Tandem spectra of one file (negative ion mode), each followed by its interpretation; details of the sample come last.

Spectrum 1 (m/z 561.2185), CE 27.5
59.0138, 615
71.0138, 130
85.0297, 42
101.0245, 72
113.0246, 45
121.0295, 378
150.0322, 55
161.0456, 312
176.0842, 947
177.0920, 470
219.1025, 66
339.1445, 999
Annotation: The ion is C25H37O14-. (p = 0.99).
Fragment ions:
59.0138 = C2H3O2-
71.0138 = C3H3O2-
85.0297 = C4H5O2-
101.0245 = C4H5O3-
113.0246 = C5H5O3-
121.0295 = C7H5O2-
161.0456 = C6H9O5-
176.0842 = C11H12O2-•
177.0920 = C11H13O2-
219.1025 = C13H15O3-
339.1445 = C17H23O7-

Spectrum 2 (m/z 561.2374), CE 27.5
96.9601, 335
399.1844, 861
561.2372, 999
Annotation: Likely formula C26H42O11S ([M-H]-, ion C26H41O11S-). (p = 1.00).
Possible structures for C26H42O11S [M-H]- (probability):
CC1(C(=O)OC2OC(CO)C(O)C(O)C2O)CCCC2(C)C3CCC4CC3(CCC12)CC4COS(=O)(=O)O (in silico), p=0.05
CC1(OS(=O)(=O)O)CC23CCC4C(C)(C(=O)OC5OC(CO)C(O)C(O)C5O)CCCC4(C)C2CCC1C3 (in silico), p=0.04
CC1(CCOS(=O)(=O)O)CCC2C(=CCC3C(C)(C(=O)OC4OC(CO)C(O)C(O)C4O)CCCC23C)C1 (in silico), p=0.03
not listed, p=0.88
Fragment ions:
96.9601 = HO4S-
399.1844 = C20H31O6S- (C6H10O5 lost)
561.2372 = C26H41O11S- (precursor)

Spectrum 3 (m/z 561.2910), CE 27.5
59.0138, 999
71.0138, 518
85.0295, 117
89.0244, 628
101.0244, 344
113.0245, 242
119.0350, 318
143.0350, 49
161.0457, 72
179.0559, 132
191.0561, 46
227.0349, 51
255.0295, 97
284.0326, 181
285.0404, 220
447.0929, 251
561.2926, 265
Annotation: Likely formula C27H46O12 ([M-H]-, ion C27H45O12-). (p = 0.93).
Fragment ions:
59.0138 = C2H3O2-
71.0138 = C3H3O2-
85.0295 = C4H5O2-
89.0244 = C3H5O3-
101.0244 = C4H5O3-
113.0245 = C5H5O3-
119.0350 = C4H7O4-
143.0350 = C6H7O4-
161.0457 = C6H9O5-
179.0559 = C6H11O6-
191.0561 = C7H11O6-
227.0349 = C13H7O4-
284.0326 = C15H8O6-•
285.0404 = C15H9O6-
561.2926 = C27H45O12- (precursor)

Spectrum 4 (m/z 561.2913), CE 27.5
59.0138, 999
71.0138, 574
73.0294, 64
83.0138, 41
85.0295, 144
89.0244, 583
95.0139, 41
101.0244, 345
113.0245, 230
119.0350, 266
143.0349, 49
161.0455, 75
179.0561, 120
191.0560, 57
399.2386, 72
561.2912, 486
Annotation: The ion is C27H45O12-. (p = 0.99).
Fragment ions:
59.0138 = C2H3O2-
71.0138 = C3H3O2-
73.0294 = C3H5O2-
83.0138 = C4H3O2-
85.0295 = C4H5O2-
89.0244 = C3H5O3-
95.0139 = C5H3O2-
101.0244 = C4H5O3-
113.0245 = C5H5O3-
119.0350 = C4H7O4-
143.0349 = C6H7O4-
161.0455 = C6H9O5-
179.0561 = C6H11O6-
191.0560 = C7H11O6-
399.2386 = C21H35O7- (C6H10O5 lost)
561.2912 = C27H45O12- (precursor)

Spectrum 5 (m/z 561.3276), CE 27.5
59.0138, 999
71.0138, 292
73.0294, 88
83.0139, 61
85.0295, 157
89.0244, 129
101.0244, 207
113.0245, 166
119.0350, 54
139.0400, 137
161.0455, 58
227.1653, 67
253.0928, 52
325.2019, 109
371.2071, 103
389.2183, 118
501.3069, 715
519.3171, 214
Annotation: The ion is C28H49O11-. (p = 0.97).
Fragment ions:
59.0138 = C2H3O2-
71.0138 = C3H3O2-
73.0294 = C3H5O2-
83.0139 = C4H3O2-
85.0295 = C4H5O2-
89.0244 = C3H5O3-
101.0244 = C4H5O3-
113.0245 = C5H5O3-
119.0350 = C4H7O4-
139.0400 = C7H7O3-
161.0455 = C6H9O5-
227.1653 = C13H23O3-
253.0928 = C9H17O8-
325.2019 = C18H29O5-
371.2071 = C19H31O7- (C9H18O4 lost)
389.2183 = C19H33O8- (C9H16O3 lost)
501.3069 = C26H45O9- (C2H4O2 lost)
519.3171 = C26H47O10- (C2H2O lost)

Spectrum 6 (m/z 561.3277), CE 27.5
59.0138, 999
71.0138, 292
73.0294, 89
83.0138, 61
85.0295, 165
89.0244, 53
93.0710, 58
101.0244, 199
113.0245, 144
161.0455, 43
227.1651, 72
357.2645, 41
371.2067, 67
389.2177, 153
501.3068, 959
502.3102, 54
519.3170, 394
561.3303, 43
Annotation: The ion is C28H49O11-. (p = 0.97).
Fragment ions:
59.0138 = C2H3O2-
71.0138 = C3H3O2-
73.0294 = C3H5O2-
83.0138 = C4H3O2-
85.0295 = C4H5O2-
89.0244 = C3H5O3-
93.0710 = C7H9-
101.0244 = C4H5O3-
113.0245 = C5H5O3-
161.0455 = C6H9O5-
227.1651 = C13H23O3-
357.2645 = C20H37O5-
371.2067 = C19H31O7- (C9H18O4 lost)
389.2177 = C19H33O8- (C9H16O3 lost)
501.3068 = C26H45O9- (C2H4O2 lost)
519.3170 = C26H47O10- (C2H2O lost)
561.3303 = C28H49O11- (precursor)

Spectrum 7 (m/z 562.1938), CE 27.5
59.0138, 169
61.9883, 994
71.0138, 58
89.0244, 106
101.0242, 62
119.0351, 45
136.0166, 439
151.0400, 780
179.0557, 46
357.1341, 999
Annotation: Tentative composition C27H32NO12-. (p = 0.79).
Fragment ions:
59.0138 = C2H3O2-
71.0138 = C3H3O2-
89.0244 = C3H5O3-
101.0242 = C4H5O3-
119.0351 = C4H7O4-
136.0166 = C7H4O3-•
151.0400 = C8H7O3-
179.0557 = C6H11O6-
357.1341 = C20H21O6-

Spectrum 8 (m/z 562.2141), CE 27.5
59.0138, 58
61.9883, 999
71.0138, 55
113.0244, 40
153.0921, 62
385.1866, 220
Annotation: Formula only (level 4): ion C24H36NO14-; adduct uncertain.
Fragment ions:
59.0138 = C2H3O2-
71.0138 = C3H3O2-
113.0244 = C5H5O3-
153.0921 = C9H13O2-
385.1866 = C19H29O8- (C5H7NO6 lost)

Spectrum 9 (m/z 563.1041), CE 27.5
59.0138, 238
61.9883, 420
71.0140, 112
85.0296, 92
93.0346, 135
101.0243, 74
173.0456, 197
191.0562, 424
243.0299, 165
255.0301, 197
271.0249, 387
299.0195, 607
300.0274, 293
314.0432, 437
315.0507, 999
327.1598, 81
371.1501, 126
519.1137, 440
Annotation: The ion is C25H23O15-. (p = 1.00).
Fragment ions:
59.0138 = C2H3O2-
71.0140 = C3H3O2-
85.0296 = C4H5O2-
93.0346 = C6H5O-
101.0243 = C4H5O3-
173.0456 = C7H9O5-
191.0562 = C7H11O6-
243.0299 = C13H7O5-
300.0274 = C15H8O7-•
314.0432 = C16H10O7-•
315.0507 = C16H11O7-
519.1137 = C24H23O13- (CO2 lost)

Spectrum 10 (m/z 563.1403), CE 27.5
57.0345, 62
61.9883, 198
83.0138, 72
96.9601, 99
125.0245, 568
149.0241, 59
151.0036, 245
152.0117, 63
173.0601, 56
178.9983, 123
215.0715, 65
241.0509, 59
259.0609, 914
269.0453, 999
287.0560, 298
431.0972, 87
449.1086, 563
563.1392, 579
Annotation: The ion is C26H27O14-. Likely class: Flavonoids. (p = 1.00).
Fragment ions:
57.0345 = C3H5O-
83.0138 = C4H3O2-
125.0245 = C6H5O3-
149.0241 = C8H5O3-
173.0601 = C11H9O2-
215.0715 = C13H11O3-
241.0509 = C14H9O4-
259.0609 = C14H11O5-
269.0453 = C15H9O5-
287.0560 = C15H11O6-
431.0972 = C21H19O10- (C5H8O4 lost)
449.1086 = C21H21O11- (C5H6O3 lost)
563.1392 = C26H27O14- (precursor)

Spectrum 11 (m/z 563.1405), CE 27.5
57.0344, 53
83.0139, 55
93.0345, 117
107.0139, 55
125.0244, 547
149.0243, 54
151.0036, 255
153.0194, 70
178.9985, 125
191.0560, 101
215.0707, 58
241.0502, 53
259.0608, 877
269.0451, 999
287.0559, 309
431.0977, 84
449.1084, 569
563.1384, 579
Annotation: Likely formula C26H28O14 ([M-H]-, ion C26H27O14-). (p = 0.97).
Fragment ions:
57.0344 = C3H5O-
83.0139 = C4H3O2-
93.0345 = C6H5O-
125.0244 = C6H5O3-
149.0243 = C8H5O3-
153.0194 = C7H5O4-
191.0560 = C7H11O6-
215.0707 = C13H11O3-
241.0502 = C14H9O4-
259.0608 = C14H11O5-
269.0451 = C15H9O5-
287.0559 = C15H11O6-
431.0977 = C21H19O10- (C5H8O4 lost)
449.1084 = C21H21O11- (C5H6O3 lost)
563.1384 = C26H27O14- (precursor)

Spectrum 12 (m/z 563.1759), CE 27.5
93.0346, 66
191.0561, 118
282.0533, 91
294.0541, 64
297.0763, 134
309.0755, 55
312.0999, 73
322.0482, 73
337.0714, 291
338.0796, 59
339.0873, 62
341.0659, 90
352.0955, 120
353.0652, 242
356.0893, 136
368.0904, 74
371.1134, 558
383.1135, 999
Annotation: Likely formula C27H32O13 ([M-H]-, ion C27H31O13-). (p = 0.97).
Fragment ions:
93.0346 = C6H5O-
191.0561 = C7H11O6-
297.0763 = C17H13O5-
337.0714 = C19H13O6-
339.0873 = C19H15O6-
341.0659 = C18H13O7-
352.0955 = C20H16O6-•
356.0893 = C19H16O7-•
371.1134 = C20H19O7- (C7H12O6 lost)
383.1135 = C21H19O7- (C6H12O6 lost)

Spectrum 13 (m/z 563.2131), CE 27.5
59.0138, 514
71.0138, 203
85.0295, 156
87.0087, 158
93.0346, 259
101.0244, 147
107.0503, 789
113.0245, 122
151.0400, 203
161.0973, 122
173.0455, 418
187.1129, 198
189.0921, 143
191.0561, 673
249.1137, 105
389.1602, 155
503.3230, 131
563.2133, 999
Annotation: Likely formula C28H36O12 ([M-H]-, ion C28H35O12-). (p = 0.92).
Fragment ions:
59.0138 = C2H3O2-
71.0138 = C3H3O2-
85.0295 = C4H5O2-
87.0087 = C3H3O3-
93.0346 = C6H5O-
101.0244 = C4H5O3-
107.0503 = C7H7O-
113.0245 = C5H5O3-
151.0400 = C8H7O3-
161.0973 = C11H13O-
173.0455 = C7H9O5-
187.1129 = C13H15O-
189.0921 = C12H13O2-
191.0561 = C7H11O6-
249.1137 = C14H17O4-
389.1602 = C21H25O7- (C7H10O5 lost)
563.2133 = C28H35O12- (precursor)

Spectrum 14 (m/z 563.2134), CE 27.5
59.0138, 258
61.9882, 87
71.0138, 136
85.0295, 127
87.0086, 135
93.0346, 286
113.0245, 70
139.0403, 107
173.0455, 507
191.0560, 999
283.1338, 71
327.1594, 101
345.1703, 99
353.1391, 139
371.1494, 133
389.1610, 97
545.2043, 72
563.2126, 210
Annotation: Likely formula C28H36O12 ([M-H]-, ion C28H35O12-). (p = 0.94).
Fragment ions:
59.0138 = C2H3O2-
71.0138 = C3H3O2-
85.0295 = C4H5O2-
87.0086 = C3H3O3-
93.0346 = C6H5O-
113.0245 = C5H5O3-
139.0403 = C7H7O3-
173.0455 = C7H9O5-
191.0560 = C7H11O6-
283.1338 = C18H19O3-
327.1594 = C20H23O4-
345.1703 = C20H25O5-
353.1391 = C21H21O5-
371.1494 = C21H23O6- (C7H12O6 lost)
389.1610 = C21H25O7- (C7H10O5 lost)
545.2043 = C28H33O11- (H2O lost)
563.2126 = C28H35O12- (precursor)

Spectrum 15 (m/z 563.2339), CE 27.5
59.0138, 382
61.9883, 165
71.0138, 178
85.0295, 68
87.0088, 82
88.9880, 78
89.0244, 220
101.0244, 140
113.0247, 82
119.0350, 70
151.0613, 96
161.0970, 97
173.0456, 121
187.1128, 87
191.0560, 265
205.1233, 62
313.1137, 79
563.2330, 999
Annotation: The ion is C25H39O14-. (p = 1.00).
Fragment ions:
59.0138 = C2H3O2-
71.0138 = C3H3O2-
85.0295 = C4H5O2-
87.0088 = C3H3O3-
88.9880 = C2HO4-
89.0244 = C3H5O3-
101.0244 = C4H5O3-
113.0247 = C5H5O3-
119.0350 = C4H7O4-
151.0613 = C5H11O5-
161.0970 = C11H13O-
173.0456 = C7H9O5-
187.1128 = C13H15O-
191.0560 = C7H11O6-
205.1233 = C13H17O2-
313.1137 = C11H21O10-
563.2330 = C25H39O14- (precursor)

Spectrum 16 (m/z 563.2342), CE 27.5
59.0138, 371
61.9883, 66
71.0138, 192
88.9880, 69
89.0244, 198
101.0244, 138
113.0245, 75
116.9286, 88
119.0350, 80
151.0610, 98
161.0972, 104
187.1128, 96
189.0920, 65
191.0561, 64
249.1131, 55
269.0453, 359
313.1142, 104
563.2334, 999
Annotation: The ion is C25H39O14-. (p = 1.00).
Fragment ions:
59.0138 = C2H3O2-
71.0138 = C3H3O2-
88.9880 = C2HO4-
89.0244 = C3H5O3-
101.0244 = C4H5O3-
113.0245 = C5H5O3-
119.0350 = C4H7O4-
151.0610 = C5H11O5-
161.0972 = C11H13O-
187.1128 = C13H15O-
189.0920 = C12H13O2-
191.0561 = C7H11O6-
249.1131 = C14H17O4-
269.0453 = C15H9O5-
313.1142 = C11H21O10-
563.2334 = C25H39O14- (precursor)

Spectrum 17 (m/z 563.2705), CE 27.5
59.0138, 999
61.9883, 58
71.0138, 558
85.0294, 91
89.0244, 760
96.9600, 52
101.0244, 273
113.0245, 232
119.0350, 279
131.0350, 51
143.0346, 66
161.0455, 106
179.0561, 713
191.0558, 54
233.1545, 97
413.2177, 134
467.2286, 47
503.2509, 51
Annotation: Tentative composition C26H43O13-. (p = 0.81).
Fragment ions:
59.0138 = C2H3O2-
71.0138 = C3H3O2-
85.0294 = C4H5O2-
89.0244 = C3H5O3-
101.0244 = C4H5O3-
113.0245 = C5H5O3-
119.0350 = C4H7O4-
131.0350 = C5H7O4-
143.0346 = C6H7O4-
161.0455 = C6H9O5-
179.0561 = C6H11O6-
191.0558 = C7H11O6-
233.1545 = C15H21O2-
413.2177 = C21H33O8- (C5H10O5 lost)
467.2286 = C24H35O9- (C2H8O4 lost)
503.2509 = C24H39O11- (C2H4O2 lost)

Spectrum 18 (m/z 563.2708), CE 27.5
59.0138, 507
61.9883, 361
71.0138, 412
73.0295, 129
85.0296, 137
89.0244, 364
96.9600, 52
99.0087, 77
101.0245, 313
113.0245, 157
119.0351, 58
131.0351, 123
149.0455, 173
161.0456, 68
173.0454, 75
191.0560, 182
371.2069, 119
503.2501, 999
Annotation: The ion is C26H43O13-. (p = 0.96).
Fragment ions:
59.0138 = C2H3O2-
71.0138 = C3H3O2-
73.0295 = C3H5O2-
85.0296 = C4H5O2-
89.0244 = C3H5O3-
99.0087 = C4H3O3-
101.0245 = C4H5O3-
113.0245 = C5H5O3-
119.0351 = C4H7O4-
131.0351 = C5H7O4-
149.0455 = C5H9O5-
161.0456 = C6H9O5-
173.0454 = C7H9O5-
191.0560 = C7H11O6-
371.2069 = C19H31O7- (C7H12O6 lost)
503.2501 = C24H39O11- (C2H4O2 lost)

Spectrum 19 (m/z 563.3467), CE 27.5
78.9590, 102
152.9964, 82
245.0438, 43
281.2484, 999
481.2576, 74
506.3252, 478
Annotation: Likely formula C27H53N2O8P ([M-H]-, ion C27H52N2O8P-). Likely class: Glycerophospholipids. (p = 0.96).
Possible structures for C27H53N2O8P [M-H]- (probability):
CCCCCCCCC=CCCCCCCCC(=O)OCC(COP(=O)(O)OCCN(C)C)OC(=O)NC (in silico), p=0.13
not listed, p=0.87
Fragment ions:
78.9590 = O3P-
152.9964 = C3H6O5P-
245.0438 = C6H14O8P-
281.2484 = C18H33O2-
506.3252 = C25H49NO7P- (C2H3NO lost)

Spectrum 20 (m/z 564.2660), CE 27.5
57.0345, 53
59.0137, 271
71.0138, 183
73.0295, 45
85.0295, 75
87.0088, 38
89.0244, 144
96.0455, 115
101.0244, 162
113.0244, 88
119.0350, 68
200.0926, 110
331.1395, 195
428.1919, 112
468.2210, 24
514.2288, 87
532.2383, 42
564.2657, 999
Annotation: Tentative composition C25H42NO13-. (p = 0.84).
Fragment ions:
57.0345 = C3H5O-
59.0137 = C2H3O2-
71.0138 = C3H3O2-
73.0295 = C3H5O2-
85.0295 = C4H5O2-
87.0088 = C3H3O3-
89.0244 = C3H5O3-
96.0455 = C5H6NO-
101.0244 = C4H5O3-
113.0244 = C5H5O3-
119.0350 = C4H7O4-
200.0926 = C9H14NO4-
331.1395 = C15H23O8-
428.1919 = C20H30NO9- (C5H12O4 lost)
514.2288 = C24H36NO11- (CH6O2 lost)
532.2383 = C24H38NO12- (CH4O lost)
564.2657 = C25H42NO13- (precursor)

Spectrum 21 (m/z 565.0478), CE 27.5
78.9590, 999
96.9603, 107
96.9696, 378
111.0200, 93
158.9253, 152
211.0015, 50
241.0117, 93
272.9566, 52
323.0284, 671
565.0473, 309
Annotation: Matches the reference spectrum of Uridine diphosphate glucose. Formula C15H24N2O17P2, ion [M-H]-, structure O=c1ccn(C2OC(COP(=O)(O)OP(=O)(O)OC3OC(CO)C(O)C(O)C3O)C(O)C2O)c(=O)[nH]1. A positional isomer or stereoisomer could give the same spectrum.
Fragment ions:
78.9590 = O3P-
96.9696 = H2O4P-
111.0200 = C4H3N2O2-
211.0015 = C5H8O7P-
241.0117 = C6H10O8P-
272.9566 = C5H7O9P2-
323.0284 = C9H12N2O9P-
565.0473 = C15H23N2O17P2- (precursor)

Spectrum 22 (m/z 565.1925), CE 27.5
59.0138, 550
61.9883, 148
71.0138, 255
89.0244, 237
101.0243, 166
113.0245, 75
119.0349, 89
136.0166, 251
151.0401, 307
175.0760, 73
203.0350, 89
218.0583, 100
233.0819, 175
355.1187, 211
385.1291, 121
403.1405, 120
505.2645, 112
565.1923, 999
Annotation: The ion is C27H33O13-. Likely class: Lignan glycosides. (p = 1.00).
Fragment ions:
59.0138 = C2H3O2-
71.0138 = C3H3O2-
89.0244 = C3H5O3-
101.0243 = C4H5O3-
113.0245 = C5H5O3-
119.0349 = C4H7O4-
136.0166 = C7H4O3-•
151.0401 = C8H7O3-
175.0760 = C11H11O2-
203.0350 = C11H7O4-
218.0583 = C12H10O4-•
233.0819 = C13H13O4-
355.1187 = C20H19O6-
385.1291 = C21H21O7- (C6H12O6 lost)
403.1405 = C21H23O8- (C6H10O5 lost)
565.1923 = C27H33O13- (precursor)

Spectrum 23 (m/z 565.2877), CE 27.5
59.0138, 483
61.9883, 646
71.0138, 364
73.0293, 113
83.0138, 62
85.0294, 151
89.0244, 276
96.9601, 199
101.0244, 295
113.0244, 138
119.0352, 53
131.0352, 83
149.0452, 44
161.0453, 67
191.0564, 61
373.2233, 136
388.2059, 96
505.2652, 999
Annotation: The ion is C26H45O13-. (p = 0.98).
Fragment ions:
59.0138 = C2H3O2-
71.0138 = C3H3O2-
73.0293 = C3H5O2-
83.0138 = C4H3O2-
85.0294 = C4H5O2-
89.0244 = C3H5O3-
101.0244 = C4H5O3-
113.0244 = C5H5O3-
119.0352 = C4H7O4-
131.0352 = C5H7O4-
149.0452 = C5H9O5-
161.0453 = C6H9O5-
191.0564 = C7H11O6-
373.2233 = C19H33O7- (C7H12O6 lost)
505.2652 = C24H41O11- (C2H4O2 lost)

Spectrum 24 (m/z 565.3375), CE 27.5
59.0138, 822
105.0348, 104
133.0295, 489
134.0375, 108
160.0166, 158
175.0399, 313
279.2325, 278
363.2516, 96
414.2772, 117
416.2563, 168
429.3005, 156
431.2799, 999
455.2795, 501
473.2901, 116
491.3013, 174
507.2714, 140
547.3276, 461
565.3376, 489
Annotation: Tentative composition C31H49O9-. (p = 0.63).
Fragment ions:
59.0138 = C2H3O2-
105.0348 = C7H5O-
133.0295 = C8H5O2-
134.0375 = C8H6O2-•
175.0399 = C10H7O3-
279.2325 = C18H31O2-
414.2772 = C26H38O4-•
416.2563 = C25H36O5-•
429.3005 = C27H41O4- (C4H8O5 lost)
431.2799 = C26H39O5- (C5H10O4 lost)
455.2795 = C28H39O5- (C3H10O4 lost)
473.2901 = C28H41O6- (C3H8O3 lost)
491.3013 = C28H43O7- (C3H6O2 lost)
547.3276 = C31H47O8- (H2O lost)
565.3376 = C31H49O9- (precursor)

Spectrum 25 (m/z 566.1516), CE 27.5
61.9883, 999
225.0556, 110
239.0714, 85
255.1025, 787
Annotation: The ion is best explained as C25H28NO14-.
Fragment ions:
225.0556 = C14H9O3-
239.0714 = C15H11O3-
255.1025 = C16H15O3-

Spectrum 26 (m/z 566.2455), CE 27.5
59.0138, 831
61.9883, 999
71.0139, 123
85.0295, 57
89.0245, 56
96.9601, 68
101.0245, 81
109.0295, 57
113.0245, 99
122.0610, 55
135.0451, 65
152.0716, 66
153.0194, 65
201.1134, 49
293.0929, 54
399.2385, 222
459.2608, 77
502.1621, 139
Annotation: Tentative composition C24H40NO14-. (p = 0.51).
Fragment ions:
59.0138 = C2H3O2-
71.0139 = C3H3O2-
85.0295 = C4H5O2-
89.0245 = C3H5O3-
101.0245 = C4H5O3-
109.0295 = C6H5O2-
113.0245 = C5H5O3-
122.0610 = C7H8NO-
135.0451 = C8H7O2-
152.0716 = C8H10NO2-
153.0194 = C7H5O4-
201.1134 = C10H17O4-
399.2385 = C21H35O7- (C3H5NO7 lost)
459.2608 = C23H39O9- (CHNO5 lost)

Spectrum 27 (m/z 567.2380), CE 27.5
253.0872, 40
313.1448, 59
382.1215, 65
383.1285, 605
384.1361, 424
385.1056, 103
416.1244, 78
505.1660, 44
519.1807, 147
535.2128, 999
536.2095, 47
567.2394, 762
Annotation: No annotation.

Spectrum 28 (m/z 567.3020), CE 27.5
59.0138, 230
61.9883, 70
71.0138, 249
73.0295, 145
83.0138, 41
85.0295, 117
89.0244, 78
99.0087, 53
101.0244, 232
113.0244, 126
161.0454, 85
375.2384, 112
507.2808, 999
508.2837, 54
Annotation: The ion is C26H47O13-. (p = 1.00).
Fragment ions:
59.0138 = C2H3O2-
71.0138 = C3H3O2-
73.0295 = C3H5O2-
83.0138 = C4H3O2-
85.0295 = C4H5O2-
89.0244 = C3H5O3-
99.0087 = C4H3O3-
101.0244 = C4H5O3-
113.0244 = C5H5O3-
161.0454 = C6H9O5-
375.2384 = C19H35O7- (C7H12O6 lost)
507.2808 = C24H43O11- (C2H4O2 lost)

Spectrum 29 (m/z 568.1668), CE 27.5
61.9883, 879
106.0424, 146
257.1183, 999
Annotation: The ion is best explained as C25H30NO14-.
Fragment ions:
106.0424 = C7H6O-•
257.1183 = C16H17O3-

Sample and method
Study organism: Stemona japonica
Mass spectrometer: Q Exactive
Data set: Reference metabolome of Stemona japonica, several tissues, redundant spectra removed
